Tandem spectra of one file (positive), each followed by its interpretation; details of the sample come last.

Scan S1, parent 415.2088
strong (>30%): 219.0988 [C11H16NaO3+]
medium (5-30%): 220.1017 237.1100 [C11H18NaO4+]
Composition C22H32NaO6+; not identified further. Likely class: Pyrans. (p = 0.98). Retention time: 4.5 min.

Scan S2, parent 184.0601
strong (>30%): 92.0494 [C6H6N+] 138.0541 [C7H8NO2+]
medium (5-30%): 94.0284 [C5H4NO+] 97.9681 112.0384 [C5H6NO2+] 120.0440 [C7H6NO+] 136.0376 139.0572
weak (<5%): 84.0206 85.0289 110.0631
Ion C8H10NO4+, likely [M+H]+ of C8H9NO4; structure open. Likely class: Carboxylic acids and derivatives. (p = 0.93). Retention time: 3.6 min.
Possible structures for C8H9NO4 [M+H]+ (probability): Trichoviridin, [C-]#[N+]C12OC1C(O)(C(C)O)C1OC12, p=24% | Methyl(2-furoylamino)acetic acid, CC(NC(=O)c1ccco1)C(=O)O, p=9% | other, p=67%

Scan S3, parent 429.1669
strong (>30%): 253.1329 [C16H17N2O+] 282.1122 [C17H16NO3+] 295.1452 [C18H19N2O2+] 299.1386 [C17H19N2O3+] 341.1502 [C19H21N2O4+]
medium (5-30%): 236.1084 238.1262 240.0995 254.1371 283.1138 296.1467 300.1393 323.1371 324.1249 328.1195 [C21H16N2O2+•] 342.1541 345.1478 387.1550 [C20H23N2O6+]
Ion C22H25N2O7+, likely [M+H]+ of C22H24N2O7; structure open. Likely class: Carboxylic acids and derivatives. (p = 0.93). Retention time: 4.2 min.

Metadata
Species: Macrocystis
Acquired on: maXis
Preparation in this study: 50% methanol/water extracts of dried seaweed; LC-MS/MS on a Bruker maXis qTOF.
This injection: extract: 50% methanol/water; material: seaweed thallus
Data set: Macroalgae samples from Kona, HI
MassIVE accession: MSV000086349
